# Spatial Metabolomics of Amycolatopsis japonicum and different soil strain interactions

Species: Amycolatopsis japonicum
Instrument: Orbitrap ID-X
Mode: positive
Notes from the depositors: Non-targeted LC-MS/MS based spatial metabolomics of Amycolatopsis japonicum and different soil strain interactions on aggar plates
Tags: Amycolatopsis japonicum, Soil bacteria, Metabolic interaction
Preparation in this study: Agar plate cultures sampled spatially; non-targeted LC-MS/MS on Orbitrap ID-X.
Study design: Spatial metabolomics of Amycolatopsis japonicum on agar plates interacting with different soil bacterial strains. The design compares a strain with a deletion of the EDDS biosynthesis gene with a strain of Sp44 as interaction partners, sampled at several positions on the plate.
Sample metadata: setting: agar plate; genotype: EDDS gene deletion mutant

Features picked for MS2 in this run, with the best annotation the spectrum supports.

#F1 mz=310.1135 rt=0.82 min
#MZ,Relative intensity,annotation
68.0495,14,C4H6N+
69.0335,60,C4H5O+
81.0335,16,C5H5O+
84.0444,100,C4H6NO+
85.0284,21,C4H5O2+
96.0444,11,C5H6NO+
97.0285,50,C5H5O2+
98.0601,10,C5H8NO+
99.0441,29,C5H7O2+
102.0550,26,C4H8NO2+
114.0550,65,C5H8NO2+ (loss of C6H12O7)
117.0547,12,C5H9O3+ (loss of C6H11NO6)
126.0550,12,C6H8NO2+ (loss of C5H12O7)
127.0390,11,C6H7O3+ (loss of C5H13NO6)
130.0499,72,C5H8NO3+ (loss of C6H12O6)
134.0602,8,C8H8NO+ (loss of C3H12O8)
142.0500,32,C6H8NO3+ (loss of C5H12O6)
143.0579,9,
148.0605,61,C5H10NO4+ (loss of C6H10O5)
160.0605,43,C6H10NO4+ (loss of C5H10O5)
162.0551,10,C9H8NO2+ (loss of C2H12O7)
180.0659,9,C9H10NO3+ (loss of C2H10O6)
208.0607,16,C10H10NO4+ (loss of CH10O5)
226.0712,41,C10H12NO5+ (loss of CH8O4)
228.0868,9,C10H14NO5+ (loss of CH6O4)
246.0973,18,C10H16NO6+ (loss of CH2O2 + H2O)
274.0924,15,C11H16NO7+ (loss of 2 H2O)
292.1028,16,C11H18NO8+ (loss of H2O)
ID: Likely formula C11H19NO9 ([M+H]+, ion C11H20NO9+). Class: Carboxylic acids and derivatives.
Structure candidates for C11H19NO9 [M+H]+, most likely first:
  O=C(O)CCC(NCC(=O)C(O)C(O)C(O)CO)C(=O)O: 0.35
  something else: 0.65

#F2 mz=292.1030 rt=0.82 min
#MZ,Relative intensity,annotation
68.0493,15,C4H6N+
69.0333,27,C4H5O+
81.0333,12,C5H5O+
84.0442,92,C4H6NO+
85.0282,28,C4H5O2+
87.0313,14,
96.0443,16,C5H6NO+ (loss of C6H12O7)
97.0283,100,C5H5O2+ (loss of C6H13NO6)
98.0599,16,C5H8NO+ (loss of C6H10O7)
102.0548,25,C4H8NO2+ (loss of C7H10O6)
112.0392,13,C5H6NO2+ (loss of C6H12O6)
114.0548,44,C5H8NO2+ (loss of C6H10O6)
126.0548,14,C6H8NO2+ (loss of C5H10O6)
127.0388,13,C6H7O3+ (loss of C5H11NO5)
130.0497,42,C5H8NO3+ (loss of C6H10O5)
134.0600,17,C8H8NO+ (loss of C3H10O7)
142.0498,17,C6H8NO3+ (loss of C5H10O5)
143.0577,12,
148.0603,22,C5H10NO4+ (loss of C6H8O4)
160.0603,15,C6H10NO4+ (loss of C5H8O4)
161.0682,11,
162.0549,14,C9H8NO2+ (loss of C2H10O6)
180.0656,13,C9H10NO3+ (loss of C2H8O5)
208.0605,20,C10H10NO4+ (loss of CH8O4)
226.0710,33,C10H12NO5+ (loss of CH6O3)
228.0867,14,C10H14NO5+ (loss of CH2O2 + H2O)
246.0972,23,C10H16NO6+ (loss of CH2O2)
274.0921,10,C11H16NO7+ (loss of H2O)
ID: Ion formula C11H18NO8+; adduct and structure open. Class: Carboxylic acids and derivatives.

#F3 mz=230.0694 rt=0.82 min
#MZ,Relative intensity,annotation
56.0493,23,C3H6N+ (loss of C3H10O6S)
57.0333,13,C3H5O+ (loss of C3H11NO5S)
68.0493,4,
84.0442,7,
101.0707,7,
108.0112,13,C2H6NO2S+ (loss of C4H10O4)
120.0113,18,C3H6NO2S+ (loss of C3H10O4)
126.0218,36,C2H8NO3S+ (loss of C4H8O3)
138.0219,100,C3H8NO3S+ (loss of C3H8O3)
164.0377,11,C5H10NO3S+ (loss of CH6O3)
230.0701,3,precursor
ID: [M+H]+, C6H15NO6S, O=S(=O)(O)CCNC(CO)(CO)CO, TES [level 2]

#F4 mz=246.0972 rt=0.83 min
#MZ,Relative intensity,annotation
68.0492,5,C4H6N+ (loss of C6H10O6)
69.0332,18,C4H5O+ (loss of C6H11NO5)
69.0570,5,
70.0649,4,C4H8N+ (loss of C6H8O6)
71.0363,4,
80.0491,3,
81.0332,97,C5H5O+ (loss of C5H11NO5)
84.0441,25,C4H6NO+ (loss of C6H10O5)
84.0805,79,C5H10N+ (loss of C5H6O6)
85.0281,8,C4H5O2+ (loss of C6H11NO4)
94.0647,3,
96.0440,4,C5H6NO+ (loss of C5H10O5)
97.0520,28,
98.0597,6,C5H8NO+ (loss of C5H8O5)
99.0438,13,C5H7O2+ (loss of C5H9NO4)
102.0546,4,C4H8NO2+ (loss of C6H8O4)
108.0804,4,C7H10N+ (loss of C3H6O6)
114.0547,8,C5H8NO2+ (loss of C5H8O4)
115.0625,100,
129.1020,10,
130.0498,4,C5H8NO3+ (loss of C5H8O3)
130.0860,9,C6H12NO2+ (loss of C4H4O4)
136.0756,5,C8H10NO+ (loss of C2H6O5)
142.0498,3,
147.1126,4,
164.0704,5,C9H10NO2+ (loss of CH6O4)
182.0811,10,C9H12NO3+ (loss of CH2O2 + H2O)
200.0917,4,C9H14NO4+ (loss of CH2O2)
ID: Ion formula C10H16NO6+; adduct and structure open.

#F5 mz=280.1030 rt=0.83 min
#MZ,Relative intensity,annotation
69.0332,28,C4H5O+
81.0333,27,C5H5O+ (loss of C5H13NO7)
82.0649,16,C5H8N+ (loss of C5H10O8)
84.0442,100,C4H6NO+ (loss of C6H12O7)
85.0282,25,C4H5O2+ (loss of C6H13NO6)
86.0598,11,C4H8NO+ (loss of C6H10O7)
87.0438,31,C4H7O2+ (loss of C6H11NO6)
97.0282,58,C5H5O2+ (loss of C5H13NO6)
98.0598,13,C5H8NO+ (loss of C5H10O7)
102.0548,20,C4H8NO2+ (loss of C6H10O6)
110.0599,15,C6H8NO+ (loss of C4H10O7)
114.0548,25,C5H8NO2+ (loss of C5H10O6)
124.0756,11,C7H10NO+ (loss of C3H8O7)
126.0548,13,C6H8NO2+ (loss of C4H10O6)
130.0498,54,C5H8NO3+ (loss of C5H10O5)
131.0576,11,
134.0600,16,C8H8NO+ (loss of C2H10O7)
138.0549,55,C7H8NO2+ (loss of C3H10O6)
148.0604,25,C5H10NO4+ (loss of C5H8O4)
152.0706,17,C8H10NO2+ (loss of C2H8O6)
156.0655,21,C7H10NO3+ (loss of C3H8O5)
180.0657,37,C9H10NO3+ (loss of CH8O5)
184.0607,16,C8H10NO4+ (loss of C2H8O4)
196.0607,11,C9H10NO4+ (loss of CH8O4)
198.0761,16,C9H12NO4+ (loss of CH6O4)
202.0711,14,C8H12NO5+ (loss of C2H6O3)
216.0870,13,C9H14NO5+ (loss of CH2O2 + H2O)
226.0714,16,C10H12NO5+ (loss of 3 H2O)
ID: Likely formula C10H17NO8 ([M+H]+, ion C10H18NO8+).

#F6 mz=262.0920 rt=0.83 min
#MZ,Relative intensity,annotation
55.0176,9,C3H3O+
57.0332,8,C3H5O+
68.0491,11,C4H6N+ (loss of C6H10O7)
69.0331,17,C4H5O+ (loss of C6H11NO6)
81.0331,34,C5H5O+ (loss of C5H11NO6)
82.0647,24,C5H8N+ (loss of C5H8O7)
84.0440,100,C4H6NO+ (loss of C6H10O6)
85.0280,28,C4H5O2+ (loss of C6H11NO5)
87.0311,25,
96.0441,15,C5H6NO+ (loss of C5H10O6)
97.0281,70,C5H5O2+ (loss of C5H11NO5)
98.0597,13,C5H8NO+ (loss of C5H8O6)
102.0546,15,C4H8NO2+ (loss of C6H8O5)
106.0648,7,C7H8N+ (loss of C3H8O7)
110.0598,19,C6H8NO+ (loss of C4H8O6)
114.0546,19,C5H8NO2+ (loss of C5H8O5)
126.0546,10,C6H8NO2+ (loss of C4H8O5)
130.0496,22,C5H8NO3+ (loss of C5H8O4)
131.0575,25,
134.0598,23,C8H8NO+ (loss of C2H8O6)
138.0548,56,C7H8NO2+ (loss of C3H8O5)
152.0704,14,C8H10NO2+ (loss of C2H6O5)
156.0653,15,C7H10NO3+ (loss of C3H6O4)
162.0548,15,C9H8NO2+ (loss of CH8O5)
180.0656,37,C9H10NO3+ (loss of CH6O4)
184.0605,9,C8H10NO4+ (loss of C2H6O3)
198.0760,13,C9H12NO4+ (loss of CH2O2 + H2O)
216.0869,11,C9H14NO5+ (loss of CH2O2)
ID: Ion formula C10H16NO7+; adduct and structure open.
Structure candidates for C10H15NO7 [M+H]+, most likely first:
  O=C(O)C1CCC(=O)N1CC1(O)OCC(O)C1O (in silico): 0.07
  O=C(O)CCC(C(=O)O)N1CC(O)CC1C(=O)O: 0.07
  O=C(O)C1CCC(=O)N1CC1OC(O)C(O)C1O (in silico): 0.03
  something else: 0.83

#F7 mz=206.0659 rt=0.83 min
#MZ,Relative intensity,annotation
57.0334,3,
58.0651,5,C3H8N+ (loss of C4H4O6)
60.0807,11,C3H10N+ (loss of C4H2O6)
68.0493,100,C4H6N+ (loss of C3H6O6)
76.0392,4,
84.0443,76,C4H6NO+ (loss of C3H6O5)
85.0283,17,C4H5O2+ (loss of C3H7NO4)
96.0443,56,C5H6NO+ (loss of C2H6O5)
101.0232,4,
114.0549,95,C5H8NO2+ (loss of C2H4O4)
118.0862,5,C5H12NO2+ (loss of C2O4)
142.0499,51,C6H8NO3+ (loss of CH2O2 + H2O)
160.0604,10,C6H10NO4+ (loss of CH2O2)
ID: Ion formula C7H12NO6+; adduct and structure open. Class: Carboxylic acids and derivatives.

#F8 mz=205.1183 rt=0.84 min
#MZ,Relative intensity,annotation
55.0177,4,C3H3O+ (loss of C5H14N2O3)
57.0333,9,C3H5O+ (loss of C5H12N2O3)
58.0649,4,
60.0806,100,C3H10N+ (loss of C5H7NO4)
72.0441,11,C3H6NO+ (loss of C5H11NO3)
72.0805,8,C4H10N+ (loss of C4H7NO4)
83.0125,5,C4H3O2+ (loss of C4H14N2O2)
84.0441,13,C4H6NO+ (loss of C4H11NO3)
84.0805,6,C5H10N+ (loss of C3H7NO4)
85.0281,9,C4H5O2+ (loss of C4H12N2O2)
100.0390,19,C4H6NO2+ (loss of C4H11NO2)
100.0754,5,C5H10NO+ (loss of C3H7NO3)
101.0230,5,C4H5O3+ (loss of C4H12N2O)
102.0911,8,C5H12NO+ (loss of C3H5NO3)
112.0755,6,C6H10NO+ (loss of C2H7NO3)
113.0789,14,
118.0861,12,C5H12NO2+ (loss of C3H5NO2)
128.0340,13,C5H6NO3+ (loss of C3H11NO)
141.0739,15,
146.0447,86,C5H8NO4+ (loss of C3H9N)
ID: Ion formula C8H17N2O4+; adduct and structure open.

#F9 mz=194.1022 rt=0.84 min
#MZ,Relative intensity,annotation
56.0493,100,C3H6N+ (loss of C4H10O5)
74.0234,12,C2H4NO2+ (loss of C5H12O3)
74.0597,17,C3H8NO+ (loss of C4H8O4)
84.0440,4,
100.0213,4,
102.0547,23,C4H8NO2+ (loss of C3H8O3)
135.0439,4,
ID: Likely formula C7H15NO5 ([M+H]+, ion C7H16NO5+). Class: Carboxylic acids and derivatives.
Structure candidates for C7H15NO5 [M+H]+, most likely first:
  NC(CCOCC(O)CO)C(=O)O (in silico): 0.15
  something else: 0.85

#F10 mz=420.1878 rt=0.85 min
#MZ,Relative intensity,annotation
84.0439,16,C4H6NO+
102.0551,7,C4H8NO2+
110.0709,26,C5H8N3+
114.0551,7,C5H8NO2+
116.0590,5,
124.0865,17,C6H10N3+
126.9393,5,
128.0700,29,C6H10NO2+
129.0745,8,
130.0497,10,C5H8NO3+
140.0699,7,C7H10NO2+
148.0598,11,C5H10NO4+
150.0909,100,C9H12NO+
156.0765,44,C6H10N3O2+
159.0752,7,C6H11N2O3+
160.0596,10,C6H10NO4+
168.0759,6,C7H10N3O2+
173.0918,12,C7H13N2O3+
187.9159,10,
197.1028,21,C8H13N4O2+
209.1027,8,C9H13N4O2+
211.9155,5,
217.1298,8,C8H17N4O3+
225.0982,18,C9H13N4O3+ (loss of C10H13NO3)
243.1089,18,C9H15N4O4+ (loss of C10H11NO2)
253.0950,7,
265.1177,8,C13H17N2O4+ (loss of C6H9N3O2)
ID: Likely formula C19H25N5O6 ([M+H]+, ion C19H26N5O6+).

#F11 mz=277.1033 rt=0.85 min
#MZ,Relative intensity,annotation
56.0495,4,C3H6N+
84.0443,100,C4H6NO+ (loss of C6H11NO6)
85.0283,3,C4H5O2+ (loss of C6H12N2O5)
102.0549,21,C4H8NO2+ (*CCC(N)C(=O)O)
130.0499,42,C5H8NO3+ (*C(=O)CCC(N)C(=O)O)
148.0605,21,C5H10NO4+ (*NC(CCC(=O)O)C(=O)O)
168.0657,5,C8H10NO3+ (loss of C2H7NO4)
ID: Putatively .gamma.-Glutamyl-L-glutamic Acid (C10H16N2O7, [M+H]+): O=C(O)C(CCC(=O)O)NC(=O)CCC(N)C(=O)O. Class: Organic acids and derivatives > Carboxylic acids and derivatives.

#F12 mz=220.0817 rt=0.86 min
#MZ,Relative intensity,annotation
55.0177,7,C3H3O+ (loss of C5H11NO5)
57.0333,7,C3H5O+ (loss of C5H9NO5)
58.0650,8,C3H8N+ (loss of C5H6O6)
59.0728,4,
60.0806,20,C3H10N+ (loss of C5H4O6)
68.0492,84,C4H6N+ (loss of C4H8O6)
82.0649,21,C5H8N+ (loss of C3H6O6)
83.0126,5,C4H3O2+ (loss of C4H11NO4)
84.0442,100,C4H6NO+ (loss of C4H8O5)
85.0282,32,C4H5O2+ (loss of C4H9NO4)
87.0439,3,
90.0548,12,C3H8NO2+ (loss of C5H6O4)
96.0442,58,C5H6NO+ (loss of C3H8O5)
98.0599,40,C5H8NO+ (loss of C3H6O5)
100.0755,5,C5H10NO+ (loss of C3H4O5)
101.0232,8,C4H5O3+ (loss of C4H9NO3)
110.0599,12,C6H8NO+ (loss of C2H6O5)
114.0549,87,C5H8NO2+ (loss of C3H6O4)
115.0389,5,C5H7O3+ (loss of C3H7NO3)
118.0862,12,C5H12NO2+ (loss of C3H2O4)
124.0392,3,
128.0705,32,C6H10NO2+ (loss of C2H4O4)
142.0499,38,C6H8NO3+ (loss of C2H6O3)
156.0656,44,C7H10NO3+ (loss of CH2O2 + H2O)
161.0445,20,C6H9O5+ (loss of C2H5NO)
174.0763,14,C7H12NO4+ (loss of CH2O2)
ID: Likely formula C8H13NO6 ([M+H]+, ion C8H14NO6+). Class: Carboxylic acids and derivatives.
Structure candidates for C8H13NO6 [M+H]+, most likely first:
  2-[(2-methoxyacetyl)amino]pentanedioic acid, COCC(=O)NC(CCC(=O)O)C(=O)O: 0.37
  something else: 0.63

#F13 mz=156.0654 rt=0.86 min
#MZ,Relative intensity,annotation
53.0384,9,C4H5+ (loss of C3H5NO3)
55.0540,5,C4H7+ (loss of C3H3NO3)
56.0493,8,C3H6N+ (loss of C4H4O3)
68.0492,77,C4H6N+ (loss of C3H4O3)
70.0648,6,C4H8N+ (loss of C3H2O3)
71.0488,4,
71.0682,3,
82.0648,100,C5H8N+ (loss of C2H2O3)
83.0601,5,
84.0441,73,C4H6NO+ (loss of C3H4O2)
96.0441,33,C5H6NO+ (loss of C2H4O2)
98.0598,12,C5H8NO+ (loss of C2H2O2)
110.0598,17,C6H8NO+ (loss of CH2O2)
110.0711,17,
128.0704,12,C6H10NO2+ (loss of CO)
138.0547,6,C7H8NO2+ (loss of H2O)
156.0654,18,precursor
ID: Ion formula C7H10NO3+; adduct and structure open. Possibly formed in the source. Co-elutes with F12, which gives this ion as a fragment: possibly formed in the source.

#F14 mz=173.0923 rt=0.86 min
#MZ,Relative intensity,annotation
55.0540,8,C4H7+ (loss of C3H6N2O3)
56.0493,11,C3H6N+ (loss of C4H7NO3)
70.0648,100,C4H8N+ (loss of C3H5NO3)
72.0441,4,C3H6NO+ (loss of C4H7NO2)
82.0649,21,C5H8N+ (loss of C2H5NO3)
83.0601,9,C4H7N2+ (loss of C3H6O3)
84.0442,29,C4H6NO+ (loss of C3H7NO2)
84.0805,5,C5H10N+ (loss of C2H3NO3)
98.0598,5,C5H8NO+ (loss of C2H5NO2)
110.0598,3,
113.0707,6,C5H9N2O+ (loss of C2H4O2)
116.0704,48,C5H10NO2+ (loss of C2H3NO)
127.0864,6,C6H11N2O+ (loss of CH2O2)
128.0705,14,C6H10NO2+ (loss of CH3NO)
156.0655,12,C7H10NO3+ (loss of NH3)
173.0924,8,precursor
ID: Likely formula C7H12N2O3 ([M+H]+, ion C7H13N2O3+).

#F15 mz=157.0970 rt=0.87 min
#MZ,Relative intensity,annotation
56.0493,37,C3H6N+ (loss of C4H7NO2)
82.0649,76,C5H8N+ (loss of C2H5NO2)
101.0709,10,C4H9N2O+ (loss of C3H4O)
111.0916,100,C6H11N2+ (loss of CH2O2)
157.0974,32,precursor
ID: Likely formula C7H12N2O2 ([M+H]+, ion C7H13N2O2+). Class: Carboxylic acids and derivatives.
Structure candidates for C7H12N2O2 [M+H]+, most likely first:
  2-ethyl-1,4,5,6-tetrahydropyrimidine-6-carboxylic acid, CCC1=NCCC(C(=O)O)N1: 0.15
  3,8-diazabicyclo[3.2.1]octane-2-carboxylic acid, O=C(O)C1NCC2CCC1N2: 0.05
  something else: 0.80

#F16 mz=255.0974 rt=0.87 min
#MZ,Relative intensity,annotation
55.0539,6,C4H7+
82.0647,14,C5H8N+ (loss of C6H7NO5)
84.0440,4,
85.0279,8,C4H5O2+ (loss of C7H10N2O3)
87.0436,59,C4H7O2+ (loss of C7H8N2O3)
88.0388,3,
95.0599,100,C5H7N2+ (loss of C6H8O5)
100.0389,7,C4H6NO2+ (loss of C7H9NO3)
105.0654,4,
107.0600,5,C6H7N2+ (loss of C5H8O5)
109.0756,13,C6H9N2+ (loss of C5H6O5)
110.0597,5,C6H8NO+ (loss of C5H7NO4)
110.0709,6,
123.0550,4,
125.0706,11,C6H9N2O+ (loss of C5H6O4)
128.0703,21,C6H10NO2+ (loss of C5H5NO3)
145.0759,9,C9H9N2+ (loss of C2H6O5)
151.0864,22,C8H11N2O+ (loss of C3H4O4)
163.0865,6,C9H11N2O+ (loss of C2H4O4)
169.0971,20,C8H13N2O2+ (loss of C3H2O3)
173.0713,4,
191.0816,6,C10H11N2O2+ (loss of CH2O2 + H2O)
209.0925,6,C10H13N2O3+ (loss of CH2O2)
219.0777,5,
237.0881,7,
ID: Ion formula C11H15N2O5+; adduct and structure open.

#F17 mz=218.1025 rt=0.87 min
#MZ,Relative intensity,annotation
56.0496,6,C3H6N+ (loss of C6H10O5)
57.0337,5,C3H5O+ (loss of C6H11NO4)
68.0495,11,C4H6N+ (loss of C5H10O5)
70.0652,22,C4H8N+ (loss of C5H8O5)
71.0492,5,C4H7O+ (loss of C5H9NO4)
71.0685,7,
84.0444,46,C4H6NO+ (loss of C5H10O4)
84.0808,3,
85.0284,24,C4H5O2+ (loss of C5H11NO3)
87.0679,13,
88.0757,18,C4H10NO+ (loss of C5H6O4)
94.0652,4,C6H8N+ (loss of C3H8O5)
96.0444,3,
98.0601,6,C5H8NO+ (loss of C4H8O4)
108.0808,14,C7H10N+ (loss of C2H6O5)
114.0550,15,C5H8NO2+ (loss of C4H8O3)
117.0740,3,
126.0549,5,C6H8NO2+ (loss of C3H8O3)
126.0913,71,C7H12NO+ (loss of C2H4O4)
130.0498,3,
136.0757,4,
154.0861,100,C8H12NO2+ (loss of CH2O2 + H2O)
159.0842,5,
160.0603,3,
172.0967,15,C8H14NO3+ (loss of CH2O2)
ID: Likely formula C9H15NO5 ([M+H]+, ion C9H16NO5+).
Structure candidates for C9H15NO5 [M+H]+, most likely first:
  CC(=O)C(C)NC(CCC(=O)O)C(=O)O (in silico): 0.18
  something else: 0.82

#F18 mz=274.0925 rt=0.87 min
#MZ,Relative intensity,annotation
68.0494,9,C4H6N+
70.0651,23,C4H8N+
72.0807,6,C4H10N+
81.0334,29,C5H5O+ (loss of C6H11NO6)
84.0443,90,C4H6NO+ (loss of C7H10O6)
85.0283,7,C4H5O2+ (loss of C7H11NO5)
87.0314,8,
96.0443,8,C5H6NO+ (loss of C6H10O6)
97.0284,91,C5H5O2+ (loss of C6H11NO5)
100.0756,15,C5H10NO+ (loss of C6H6O6)
102.0549,8,C4H8NO2+ (loss of C7H8O5)
109.0284,28,C6H5O2+ (loss of C5H11NO5)
114.0550,40,C5H8NO2+ (loss of C6H8O5)
116.0706,10,C5H10NO2+ (loss of C6H6O5)
127.0389,7,C6H7O3+ (loss of C5H9NO4)
130.0498,100,C5H8NO3+ (loss of C6H8O4)
136.0757,6,C8H10NO+ (loss of C3H6O6)
140.0706,13,C7H10NO2+ (loss of C4H6O5)
142.0499,20,C6H8NO3+ (loss of C5H8O4)
143.0576,14,
154.0497,9,C7H8NO3+ (loss of C4H8O4)
158.0924,8,
164.0705,16,C9H10NO2+ (loss of C2H6O5)
175.1191,8,
192.0654,17,C10H10NO3+ (loss of CH6O4)
210.0761,10,C10H12NO4+ (loss of CH2O2 + H2O)
228.0866,6,C10H14NO5+ (loss of CH2O2)
238.0710,11,C11H12NO5+ (loss of 2 H2O)
ID: Ion formula C11H16NO7+; adduct and structure open. Class: Carboxylic acids and derivatives.
Structure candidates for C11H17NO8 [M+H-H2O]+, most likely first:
  O=C(O)C1CCC(=O)N1CC1(O)OCC(O)C(O)C1O: 0.08
  N-Fructosyl pyroglutamate, O=C(O)C1CCC(=O)N1CC1(O)OC(CO)C(O)C1O: 0.04
  something else: 0.88

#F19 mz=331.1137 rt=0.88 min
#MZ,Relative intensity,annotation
68.0492,6,C4H6N+
70.0648,6,C4H8N+
82.0648,4,C5H8N+
84.0440,61,C4H6NO+
84.0804,10,C5H10N+
85.0281,8,C4H5O2+
92.0490,4,C6H6N+
94.0649,5,C6H8N+
102.0546,11,C4H8NO2+
110.0597,14,C6H8NO+
114.0547,18,C5H8NO2+
120.0440,7,C7H6NO+
128.0703,6,C6H10NO2+
129.1019,8,C6H13N2O+
130.0495,14,C5H8NO3+
136.0615,48,
137.0648,34,
138.0548,100,C7H8NO2+ (loss of C6H11NO6)
142.0497,7,C6H8NO3+ (loss of C7H11NO5)
148.0602,12,C5H10NO4+ (loss of C8H9NO4)
156.0652,23,C7H10NO3+ (loss of C6H9NO5)
160.0600,8,C6H10NO4+ (loss of C7H9NO4)
166.0496,5,C8H8NO3+ (loss of C5H11NO5)
183.0763,6,C8H11N2O3+ (loss of C5H8O5)
184.0604,53,C8H10NO4+ (loss of C5H9NO4)
202.0708,23,C8H12NO5+ (loss of C5H7NO3)
285.1090,6,
331.1142,20,precursor
ID: Ion formula C13H19N2O8+; adduct and structure open.

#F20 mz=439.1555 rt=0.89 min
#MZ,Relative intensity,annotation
100.0392,25,C4H6NO2+
103.0388,9,
114.0549,12,C5H8NO2+
132.0654,4,C5H10NO3+
142.0498,20,C6H8NO3+
160.0603,100,C6H10NO4+
190.1073,5,
204.0865,24,
246.0974,6,C10H16NO6+ (loss of C6H11NO6)
280.1023,17,C10H18NO8+ (loss of C6H9NO4)
306.1184,13,C12H20NO8+ (loss of C4H7NO4)
439.1537,5,precursor
ID: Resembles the [M+H]+ spectrum of EDDS (O=C(O)CC(NCCNC(CC(=O)O)C(=O)O)C(=O)O, m/z 293.0979); the precursor differs by +C6H10O4. Ion C16H27N2O12+, neutral C16H26N2O12. Treat the relationship as a lead only.

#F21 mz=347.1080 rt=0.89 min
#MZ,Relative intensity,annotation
72.0443,3,
72.0806,7,C4H10N+
98.0837,3,
100.0392,37,C4H6NO2+
114.0549,19,C5H8NO2+
116.0705,10,C5H10NO2+
132.0654,5,C5H10NO3+
141.1386,6,
142.0497,31,C6H8NO3+
160.0602,100,C6H10NO4+ (loss of C7H9NO5)
202.0945,4,
229.1182,6,C10H17N2O4+ (loss of C3H2O5)
231.1340,3,
275.1238,3,
287.0873,3,
319.1132,8,C12H19N2O8+ (loss of CO)
ID: Ion formula probably C13H19N2O9+.

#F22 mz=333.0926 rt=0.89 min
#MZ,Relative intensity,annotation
70.0649,6,C4H8N+
71.0602,3,
72.0442,5,C3H6NO+
72.0805,4,
82.0649,8,C5H8N+
84.0680,7,
84.0806,6,C5H10N+
100.0391,54,C4H6NO2+
114.0547,24,C5H8NO2+
116.0704,6,C5H10NO2+
127.1227,14,
128.0704,19,C6H10NO2+
132.0653,7,C5H10NO3+
142.0497,29,C6H8NO3+ (loss of C6H9NO6)
153.1022,3,
160.0601,100,C6H10NO4+ (loss of C6H7NO5)
171.1130,3,
188.0788,7,
201.0866,4,C8H13N2O4+ (loss of C4H4O5)
215.1025,15,C9H15N2O4+ (loss of C3H2O5)
217.1181,18,C9H17N2O4+ (loss of C3O5)
225.0868,4,
255.0613,5,C10H11N2O6+ (loss of C2H6O3)
259.0923,9,C10H15N2O6+ (loss of C2H2O3)
269.0768,5,C11H13N2O6+ (loss of CH2O2 + H2O)
273.0717,4,C10H13N2O7+ (loss of C2H4O2)
287.0873,4,
305.0981,5,C11H17N2O8+ (loss of CO)
ID: Likely formula C12H16N2O9 ([M+H]+, ion C12H17N2O9+).
Structure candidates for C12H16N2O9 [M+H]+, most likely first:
  O=C(O)CC(C(=O)O)N1CCN(C(CC(=O)O)C(=O)O)C(=O)C1 (in silico): 0.20
  something else: 0.80
